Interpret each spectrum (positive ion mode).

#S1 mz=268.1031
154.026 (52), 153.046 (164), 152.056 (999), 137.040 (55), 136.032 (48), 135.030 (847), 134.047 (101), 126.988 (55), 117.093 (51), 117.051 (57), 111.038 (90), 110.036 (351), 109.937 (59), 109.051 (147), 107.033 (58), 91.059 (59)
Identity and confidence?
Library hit: 2'-Deoxyguanosine; C10H13N5O4; [M+H]+; Nc1nc2c(ncn2C2CC(O)C(CO)O2)c(=O)[nH]1. Class: Nucleosides, nucleotides, and analogues > Purine nucleosides. Eluted at 43 s.
Peak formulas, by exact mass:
- 107.033 C3H7O4+ (C7H7N5 lost)
- 110.036 C4H4N3O+ (C6H10N2O3 lost)
- 135.030 C5H3N4O+ (C5H11NO3 lost)
- 152.056 C5H6N5O+ protonated guanine

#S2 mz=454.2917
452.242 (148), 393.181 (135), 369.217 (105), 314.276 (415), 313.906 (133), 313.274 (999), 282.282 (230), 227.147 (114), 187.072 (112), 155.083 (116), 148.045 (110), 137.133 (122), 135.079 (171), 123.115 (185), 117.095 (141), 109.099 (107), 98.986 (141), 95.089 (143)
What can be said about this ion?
The ion is C21H45NO7P+. Confidence 0.95. Eluted at 401 s.
Peak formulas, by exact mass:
- 137.133 C10H17+
- 155.083 C5H16O3P+
- 187.072 C5H16O5P+
- 313.274 C19H37O3+ (C2H8NO4P lost)
- 369.217 C20H34O4P+ (CH11NO3 lost)

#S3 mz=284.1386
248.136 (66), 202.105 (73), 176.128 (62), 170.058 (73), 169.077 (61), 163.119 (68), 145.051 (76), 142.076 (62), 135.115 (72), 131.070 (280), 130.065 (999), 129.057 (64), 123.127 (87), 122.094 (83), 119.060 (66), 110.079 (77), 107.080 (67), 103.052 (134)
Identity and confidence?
C16H18N3O2+; most likely C16H17N3O2 as [M+H]+. No structure assigned. Confidence 0.99. Eluted at 225 s.
Structure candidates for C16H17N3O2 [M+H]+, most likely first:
- cyclo(L-Trp-L-Pro), O=C1NC(Cc2c[nH]c3ccccc23)C(=O)N2CCCC12, p=0.24
- CC=C1NC(=O)C(Cc2c[nH]c3ccccc23)N(C)C1=O, p=0.04
- other, p=0.72
Peak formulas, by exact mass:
- 119.060 C7H7N2+ (C9H11NO2 lost)
- 130.065 C9H8N+ (C7H10N2O2 lost)
- 169.077 C11H9N2+ (C5H9NO2 lost)

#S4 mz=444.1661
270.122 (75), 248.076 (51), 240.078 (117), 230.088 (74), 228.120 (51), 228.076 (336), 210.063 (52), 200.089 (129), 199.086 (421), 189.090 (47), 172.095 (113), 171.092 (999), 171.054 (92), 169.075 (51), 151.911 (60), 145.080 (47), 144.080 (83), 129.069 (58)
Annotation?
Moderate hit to BRD-K35234321-001-01-9, CC1C(=O)N2c3ccccc3C3(O)CC4C(=O)NC(C)(c5nc6ccccc6c(=O)n54)N1C23; C24H21N5O4 as [M+H]+. The formula is firmer than the structure. Eluted at 295 s.
Peak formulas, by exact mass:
- 144.080 C10H10N+
- 169.075 C11H9N2+
- 171.054 C10H7N2O+
- 171.092 C11H11N2+
- 199.086 C12H11N2O+
- 228.076 C12H10N3O2+
- 240.078 C13H10N3O2+

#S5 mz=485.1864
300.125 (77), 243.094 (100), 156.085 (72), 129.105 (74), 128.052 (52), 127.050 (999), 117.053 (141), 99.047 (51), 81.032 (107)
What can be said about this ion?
Best ion formula, uncertain: C20H29N4O10+. Confidence 0.83. Eluted at 59 s.
Structure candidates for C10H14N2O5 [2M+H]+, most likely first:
- Thymidine, Cc1cn(C2CC(O)C(CO)O2)c(=O)[nH]c1=O, p=0.30
- other, p=0.70
Peak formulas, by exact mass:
- 127.050 C5H7N2O2+
- 243.094 C5H15N4O7+
- 300.125 C17H18NO4+ (C3H11N3O6 lost)

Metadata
Organism listed for the study: Homo sapiens
Instrument: maXis
Preparation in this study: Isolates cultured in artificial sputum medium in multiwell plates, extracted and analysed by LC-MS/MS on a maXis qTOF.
Medium: artificial sputum medium
Material: culture
Dataset: CF Strains ASM Media
Accession: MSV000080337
